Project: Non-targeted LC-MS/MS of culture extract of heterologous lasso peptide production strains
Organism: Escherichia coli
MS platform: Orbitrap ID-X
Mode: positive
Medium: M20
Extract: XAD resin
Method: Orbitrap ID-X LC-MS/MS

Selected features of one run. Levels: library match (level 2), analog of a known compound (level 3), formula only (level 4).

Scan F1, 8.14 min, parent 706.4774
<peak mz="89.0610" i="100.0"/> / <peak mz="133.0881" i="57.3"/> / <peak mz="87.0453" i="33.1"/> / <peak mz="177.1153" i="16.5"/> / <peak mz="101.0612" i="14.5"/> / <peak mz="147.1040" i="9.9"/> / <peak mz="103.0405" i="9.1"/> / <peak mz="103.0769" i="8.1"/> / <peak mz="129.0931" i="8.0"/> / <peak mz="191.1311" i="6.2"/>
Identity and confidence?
No annotation.

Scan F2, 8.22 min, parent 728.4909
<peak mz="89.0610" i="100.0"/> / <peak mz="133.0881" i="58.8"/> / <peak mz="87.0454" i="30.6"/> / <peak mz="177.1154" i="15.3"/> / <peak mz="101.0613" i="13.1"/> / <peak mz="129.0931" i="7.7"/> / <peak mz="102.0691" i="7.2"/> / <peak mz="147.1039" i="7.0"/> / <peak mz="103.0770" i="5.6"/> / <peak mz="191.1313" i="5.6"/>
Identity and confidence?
Unknown.

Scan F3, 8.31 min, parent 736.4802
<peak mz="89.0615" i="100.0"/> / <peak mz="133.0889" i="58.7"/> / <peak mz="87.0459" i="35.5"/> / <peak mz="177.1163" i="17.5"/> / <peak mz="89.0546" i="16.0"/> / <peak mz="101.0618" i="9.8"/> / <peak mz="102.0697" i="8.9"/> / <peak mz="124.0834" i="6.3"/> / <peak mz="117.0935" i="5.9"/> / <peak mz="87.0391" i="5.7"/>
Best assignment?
No annotation.

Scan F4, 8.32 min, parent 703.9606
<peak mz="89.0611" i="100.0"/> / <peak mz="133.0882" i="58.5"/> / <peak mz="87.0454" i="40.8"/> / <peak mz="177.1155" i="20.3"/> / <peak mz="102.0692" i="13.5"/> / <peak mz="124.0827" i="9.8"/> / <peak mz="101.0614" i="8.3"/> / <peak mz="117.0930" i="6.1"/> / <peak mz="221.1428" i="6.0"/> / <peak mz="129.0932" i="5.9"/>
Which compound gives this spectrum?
Unassigned.

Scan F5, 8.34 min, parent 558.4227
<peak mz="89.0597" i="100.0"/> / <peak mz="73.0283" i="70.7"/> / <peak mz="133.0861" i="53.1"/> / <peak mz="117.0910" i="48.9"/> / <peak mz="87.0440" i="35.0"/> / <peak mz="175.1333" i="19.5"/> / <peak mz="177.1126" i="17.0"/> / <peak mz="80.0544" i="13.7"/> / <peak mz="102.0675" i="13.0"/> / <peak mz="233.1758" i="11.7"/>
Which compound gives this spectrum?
Ion C27H60NO10+, likely [M+NH4]+ of C27H56O10; structure open.
Peaks:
73.0283 C3H5O2+
87.0440 C4H7O2+
89.0597 C4H9O2+
117.0910 C6H13O2+
175.1333 C9H19O3+
177.1126 C8H17O4+
233.1758 C12H25O4+

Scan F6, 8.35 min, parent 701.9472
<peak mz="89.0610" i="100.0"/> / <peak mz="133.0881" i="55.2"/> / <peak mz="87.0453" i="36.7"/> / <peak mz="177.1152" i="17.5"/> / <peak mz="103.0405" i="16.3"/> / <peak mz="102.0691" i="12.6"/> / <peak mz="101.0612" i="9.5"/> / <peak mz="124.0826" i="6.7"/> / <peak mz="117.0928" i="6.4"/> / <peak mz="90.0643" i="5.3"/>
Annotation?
Unassigned.

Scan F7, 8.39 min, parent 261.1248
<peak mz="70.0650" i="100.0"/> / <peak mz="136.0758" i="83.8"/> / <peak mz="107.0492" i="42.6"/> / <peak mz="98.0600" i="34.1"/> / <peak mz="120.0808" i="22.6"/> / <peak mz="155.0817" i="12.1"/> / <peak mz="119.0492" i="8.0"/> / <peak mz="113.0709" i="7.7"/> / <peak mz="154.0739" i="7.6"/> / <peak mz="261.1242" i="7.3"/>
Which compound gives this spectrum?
C14H16N2O3, seen as [M+H]+. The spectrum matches cyclo(tyrosyl-prolyl), O=C1C(Cc2ccc(O)cc2)N=C(O)C2CCCN12 (MSI level 2).
Peaks:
70.0650 C4H8N+ pyrrolinium (proline/pyrrolidine immonium)
98.0600 C5H8NO+
107.0492 C7H7O+ hydroxybenzyl
113.0709 C5H9N2O+
119.0492 C8H7O+
136.0758 C8H10NO+ tyrosine immonium
155.0817 C7H11N2O2+ from *C1N=C(O)C2CCCN2C1=O
261.1242 C14H17N2O3+ (precursor)

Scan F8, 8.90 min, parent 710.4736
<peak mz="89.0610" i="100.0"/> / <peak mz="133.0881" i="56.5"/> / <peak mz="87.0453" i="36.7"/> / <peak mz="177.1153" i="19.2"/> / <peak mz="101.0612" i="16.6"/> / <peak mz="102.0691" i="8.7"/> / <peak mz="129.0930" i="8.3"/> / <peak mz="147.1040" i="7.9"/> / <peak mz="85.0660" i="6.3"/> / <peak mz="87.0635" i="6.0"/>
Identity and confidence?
No confident match or formula.

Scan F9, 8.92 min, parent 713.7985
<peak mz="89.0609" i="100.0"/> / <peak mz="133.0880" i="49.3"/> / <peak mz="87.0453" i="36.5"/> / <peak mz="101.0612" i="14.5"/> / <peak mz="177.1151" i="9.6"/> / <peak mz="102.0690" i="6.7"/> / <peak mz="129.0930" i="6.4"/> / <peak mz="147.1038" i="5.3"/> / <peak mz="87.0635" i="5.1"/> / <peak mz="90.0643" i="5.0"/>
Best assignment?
Not annotated.

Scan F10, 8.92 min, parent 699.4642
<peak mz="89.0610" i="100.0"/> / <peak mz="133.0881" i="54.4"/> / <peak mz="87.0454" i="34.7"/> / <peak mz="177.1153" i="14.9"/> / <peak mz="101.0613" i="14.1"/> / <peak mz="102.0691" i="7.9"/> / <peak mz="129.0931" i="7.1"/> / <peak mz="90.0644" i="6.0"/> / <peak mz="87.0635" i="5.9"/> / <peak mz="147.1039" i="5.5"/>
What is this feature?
Unknown.

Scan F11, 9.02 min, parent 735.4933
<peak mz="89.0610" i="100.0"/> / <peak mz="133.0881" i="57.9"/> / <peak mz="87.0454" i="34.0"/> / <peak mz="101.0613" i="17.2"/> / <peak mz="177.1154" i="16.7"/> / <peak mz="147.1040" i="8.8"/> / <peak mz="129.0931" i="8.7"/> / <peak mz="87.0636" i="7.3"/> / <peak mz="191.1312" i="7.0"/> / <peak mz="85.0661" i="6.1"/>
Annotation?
Unassigned.

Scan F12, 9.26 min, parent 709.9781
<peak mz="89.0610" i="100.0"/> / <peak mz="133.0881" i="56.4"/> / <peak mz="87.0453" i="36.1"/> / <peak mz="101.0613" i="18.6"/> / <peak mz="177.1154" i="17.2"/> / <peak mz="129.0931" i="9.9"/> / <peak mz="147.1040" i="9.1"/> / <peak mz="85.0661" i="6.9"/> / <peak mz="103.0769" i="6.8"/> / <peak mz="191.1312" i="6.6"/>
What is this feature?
No confident match or formula.

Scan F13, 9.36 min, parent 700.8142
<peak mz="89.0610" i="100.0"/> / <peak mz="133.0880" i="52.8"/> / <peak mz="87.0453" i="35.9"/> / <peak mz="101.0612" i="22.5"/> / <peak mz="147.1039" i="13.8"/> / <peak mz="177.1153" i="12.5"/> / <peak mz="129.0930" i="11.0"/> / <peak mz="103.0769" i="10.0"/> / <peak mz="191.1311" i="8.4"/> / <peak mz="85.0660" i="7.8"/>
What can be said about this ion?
Not annotated.

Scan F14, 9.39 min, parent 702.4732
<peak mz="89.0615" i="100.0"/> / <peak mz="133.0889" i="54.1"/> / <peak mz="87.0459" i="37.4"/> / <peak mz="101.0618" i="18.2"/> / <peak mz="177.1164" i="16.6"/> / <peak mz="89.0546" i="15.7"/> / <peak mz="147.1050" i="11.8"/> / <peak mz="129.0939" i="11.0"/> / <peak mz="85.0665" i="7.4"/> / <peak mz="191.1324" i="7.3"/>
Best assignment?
Not annotated.

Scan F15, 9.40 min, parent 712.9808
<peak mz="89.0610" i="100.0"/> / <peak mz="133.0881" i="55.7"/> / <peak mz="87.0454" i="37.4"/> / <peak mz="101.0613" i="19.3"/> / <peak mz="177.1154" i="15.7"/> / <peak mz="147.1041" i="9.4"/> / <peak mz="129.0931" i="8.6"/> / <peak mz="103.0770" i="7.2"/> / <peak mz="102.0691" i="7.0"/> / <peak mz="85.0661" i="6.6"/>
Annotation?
No annotation.

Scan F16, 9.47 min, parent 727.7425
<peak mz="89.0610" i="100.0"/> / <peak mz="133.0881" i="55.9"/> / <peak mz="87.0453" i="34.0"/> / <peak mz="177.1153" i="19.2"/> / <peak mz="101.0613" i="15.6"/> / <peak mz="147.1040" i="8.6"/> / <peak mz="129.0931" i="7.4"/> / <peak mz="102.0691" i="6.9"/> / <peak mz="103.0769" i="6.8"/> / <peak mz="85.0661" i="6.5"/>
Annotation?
Unassigned.

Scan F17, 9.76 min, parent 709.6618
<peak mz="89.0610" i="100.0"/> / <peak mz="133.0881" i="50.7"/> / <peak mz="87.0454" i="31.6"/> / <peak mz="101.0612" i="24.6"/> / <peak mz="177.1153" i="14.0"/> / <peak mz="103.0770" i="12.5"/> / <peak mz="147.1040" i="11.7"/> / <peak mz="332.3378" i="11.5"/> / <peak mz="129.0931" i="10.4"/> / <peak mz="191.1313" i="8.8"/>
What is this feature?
Not annotated.

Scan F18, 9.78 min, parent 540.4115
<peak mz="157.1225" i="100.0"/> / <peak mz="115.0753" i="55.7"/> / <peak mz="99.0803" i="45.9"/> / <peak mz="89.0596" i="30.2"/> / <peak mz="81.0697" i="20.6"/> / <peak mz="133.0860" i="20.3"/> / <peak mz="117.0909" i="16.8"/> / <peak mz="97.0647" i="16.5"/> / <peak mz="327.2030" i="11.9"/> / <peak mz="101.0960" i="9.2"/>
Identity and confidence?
Ion C27H58NO9+, likely [M+NH4]+ of C27H54O9; structure open.
Possible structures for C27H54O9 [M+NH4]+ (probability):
C=CCOCC(C)OCC(C)OCC(C)OCC(C)OCC(C)OCC(C)OCC(C)OCC(C)O (in silico) (20%)
other (80%)
Peaks:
81.0697 C6H9+
89.0596 C4H9O2+
97.0647 C6H9O+
99.0803 C6H11O+
101.0960 C6H13O+
115.0753 C6H11O2+
117.0909 C6H13O2+
157.1225 C9H17O2+

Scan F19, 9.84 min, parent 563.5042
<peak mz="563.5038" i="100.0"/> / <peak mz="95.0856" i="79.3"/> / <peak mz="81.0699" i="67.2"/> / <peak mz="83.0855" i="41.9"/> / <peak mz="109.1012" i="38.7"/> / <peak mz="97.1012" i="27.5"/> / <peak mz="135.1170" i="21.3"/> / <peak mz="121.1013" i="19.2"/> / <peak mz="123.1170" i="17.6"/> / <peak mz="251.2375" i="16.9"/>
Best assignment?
Tentative composition C36H67O4+.
Peaks:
81.0699 C6H9+
83.0855 C6H11+
95.0856 C7H11+
97.1012 C7H13+
109.1012 C8H13+
121.1013 C9H13+
123.1170 C9H15+
135.1170 C10H15+
251.2375 C17H31O+
563.5038 C36H67O4+ (precursor)

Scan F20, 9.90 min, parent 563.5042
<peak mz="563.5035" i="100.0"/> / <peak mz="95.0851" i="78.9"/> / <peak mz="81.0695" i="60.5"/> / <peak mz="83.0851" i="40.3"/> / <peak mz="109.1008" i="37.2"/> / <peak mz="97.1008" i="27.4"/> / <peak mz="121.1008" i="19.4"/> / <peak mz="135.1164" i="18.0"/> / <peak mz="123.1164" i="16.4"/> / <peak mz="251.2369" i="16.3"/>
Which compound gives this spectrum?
Tentative composition C36H67O4+.
Peaks:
81.0695 C6H9+
83.0851 C6H11+
95.0851 C7H11+
97.1008 C7H13+
109.1008 C8H13+
121.1008 C9H13+
123.1164 C9H15+
135.1164 C10H15+
251.2369 C17H31O+
563.5035 C36H67O4+ (precursor)

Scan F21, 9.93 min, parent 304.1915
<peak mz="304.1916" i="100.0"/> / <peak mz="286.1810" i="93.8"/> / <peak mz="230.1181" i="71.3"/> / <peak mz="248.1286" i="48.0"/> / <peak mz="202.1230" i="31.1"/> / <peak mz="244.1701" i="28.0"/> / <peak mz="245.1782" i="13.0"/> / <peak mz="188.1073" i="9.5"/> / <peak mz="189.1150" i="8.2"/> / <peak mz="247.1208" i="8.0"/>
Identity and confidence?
Ion formula C18H26NO3+; adduct and structure open.
Peaks:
188.1073 C12H14NO+
202.1230 C13H16NO+
230.1181 C14H16NO2+ loss of C4H10O
244.1701 C16H22NO+ loss of C2H4O2
245.1782 C16H23NO+•
248.1286 C14H18NO3+ loss of C4H8
286.1810 C18H24NO2+ loss of H2O
304.1916 C18H26NO3+ (precursor)

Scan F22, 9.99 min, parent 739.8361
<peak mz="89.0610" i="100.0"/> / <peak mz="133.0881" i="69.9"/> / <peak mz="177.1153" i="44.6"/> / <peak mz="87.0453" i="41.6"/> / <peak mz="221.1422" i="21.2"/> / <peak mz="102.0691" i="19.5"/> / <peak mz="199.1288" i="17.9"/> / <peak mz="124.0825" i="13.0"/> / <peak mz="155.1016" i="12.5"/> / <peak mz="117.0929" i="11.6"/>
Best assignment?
Unknown.

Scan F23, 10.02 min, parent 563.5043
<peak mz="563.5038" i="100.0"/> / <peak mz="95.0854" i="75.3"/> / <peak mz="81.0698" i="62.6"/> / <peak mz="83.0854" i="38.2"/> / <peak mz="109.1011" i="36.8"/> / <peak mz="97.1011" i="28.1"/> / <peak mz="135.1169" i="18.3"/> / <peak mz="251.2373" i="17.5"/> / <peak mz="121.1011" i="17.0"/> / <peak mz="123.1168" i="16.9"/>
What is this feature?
Ion formula C36H67O4+; adduct and structure open.
Peaks:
81.0698 C6H9+
83.0854 C6H11+
95.0854 C7H11+
97.1011 C7H13+
109.1011 C8H13+
121.1011 C9H13+
123.1168 C9H15+
135.1169 C10H15+
251.2373 C17H31O+
563.5038 C36H67O4+ (precursor)

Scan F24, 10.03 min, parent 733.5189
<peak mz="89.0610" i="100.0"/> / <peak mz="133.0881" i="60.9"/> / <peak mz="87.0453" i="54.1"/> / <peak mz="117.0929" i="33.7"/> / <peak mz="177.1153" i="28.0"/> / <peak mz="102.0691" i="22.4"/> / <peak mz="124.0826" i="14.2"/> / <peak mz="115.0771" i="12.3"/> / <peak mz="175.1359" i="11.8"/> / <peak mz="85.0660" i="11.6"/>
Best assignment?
No confident match or formula.

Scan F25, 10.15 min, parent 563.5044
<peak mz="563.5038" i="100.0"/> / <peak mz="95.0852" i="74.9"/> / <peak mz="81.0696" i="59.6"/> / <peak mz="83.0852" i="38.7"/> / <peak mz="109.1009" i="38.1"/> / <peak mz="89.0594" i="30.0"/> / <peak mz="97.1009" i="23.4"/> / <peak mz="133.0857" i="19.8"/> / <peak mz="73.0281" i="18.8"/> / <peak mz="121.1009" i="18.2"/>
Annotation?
Ion formula C36H67O4+; adduct and structure open.
Peaks:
73.0281 C3H5O2+
81.0696 C6H9+
83.0852 C6H11+
95.0852 C7H11+
97.1009 C7H13+
109.1009 C8H13+
121.1009 C9H13+
563.5038 C36H67O4+ (precursor)

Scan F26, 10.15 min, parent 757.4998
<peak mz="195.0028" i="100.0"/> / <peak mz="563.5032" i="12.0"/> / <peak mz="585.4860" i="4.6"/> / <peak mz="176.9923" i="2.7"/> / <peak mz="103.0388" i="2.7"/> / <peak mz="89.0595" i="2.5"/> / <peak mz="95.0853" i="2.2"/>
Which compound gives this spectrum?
Ion C39H75NaO10P+, likely [M+Na]+ of C39H75O10P; structure open.
Peaks:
195.0028 C3H9NaO6P+

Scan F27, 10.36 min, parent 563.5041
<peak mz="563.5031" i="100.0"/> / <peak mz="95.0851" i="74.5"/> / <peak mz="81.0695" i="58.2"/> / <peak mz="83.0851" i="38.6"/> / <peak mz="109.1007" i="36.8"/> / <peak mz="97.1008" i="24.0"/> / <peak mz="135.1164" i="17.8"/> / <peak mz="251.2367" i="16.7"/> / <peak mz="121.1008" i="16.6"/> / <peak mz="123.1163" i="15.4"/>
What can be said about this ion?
Ion formula C36H67O4+; adduct and structure open.
Peaks:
81.0695 C6H9+
83.0851 C6H11+
95.0851 C7H11+
97.1008 C7H13+
109.1007 C8H13+
121.1008 C9H13+
123.1163 C9H15+
135.1164 C10H15+
251.2367 C17H31O+
563.5031 C36H67O4+ (precursor)

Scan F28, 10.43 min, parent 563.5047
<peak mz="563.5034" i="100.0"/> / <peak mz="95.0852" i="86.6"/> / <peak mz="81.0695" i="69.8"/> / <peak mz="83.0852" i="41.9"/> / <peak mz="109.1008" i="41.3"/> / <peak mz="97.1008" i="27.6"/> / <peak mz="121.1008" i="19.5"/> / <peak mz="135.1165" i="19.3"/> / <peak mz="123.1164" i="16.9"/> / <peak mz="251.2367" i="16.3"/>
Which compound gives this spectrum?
Ion formula C36H67O4+; adduct and structure open.
Peaks:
81.0695 C6H9+
83.0852 C6H11+
95.0852 C7H11+
97.1008 C7H13+
109.1008 C8H13+
121.1008 C9H13+
123.1164 C9H15+
135.1165 C10H15+
251.2367 C17H31O+
563.5034 C36H67O4+ (precursor)

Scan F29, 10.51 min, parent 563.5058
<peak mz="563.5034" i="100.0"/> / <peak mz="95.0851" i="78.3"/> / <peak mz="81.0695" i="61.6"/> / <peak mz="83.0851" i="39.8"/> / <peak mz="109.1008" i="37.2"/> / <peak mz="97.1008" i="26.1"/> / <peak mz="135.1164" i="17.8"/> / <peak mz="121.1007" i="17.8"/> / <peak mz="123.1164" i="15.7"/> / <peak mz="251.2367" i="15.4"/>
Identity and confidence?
Tentative composition C36H67O4+.
Peaks:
81.0695 C6H9+
83.0851 C6H11+
95.0851 C7H11+
97.1008 C7H13+
109.1008 C8H13+
121.1007 C9H13+
123.1164 C9H15+
135.1164 C10H15+
251.2367 C17H31O+
563.5034 C36H67O4+ (precursor)

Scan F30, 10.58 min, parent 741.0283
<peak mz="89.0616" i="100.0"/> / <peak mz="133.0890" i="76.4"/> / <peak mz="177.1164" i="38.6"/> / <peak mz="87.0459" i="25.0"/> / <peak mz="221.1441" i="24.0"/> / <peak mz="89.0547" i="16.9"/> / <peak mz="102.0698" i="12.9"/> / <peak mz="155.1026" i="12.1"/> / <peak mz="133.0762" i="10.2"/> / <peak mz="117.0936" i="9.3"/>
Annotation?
Not annotated.
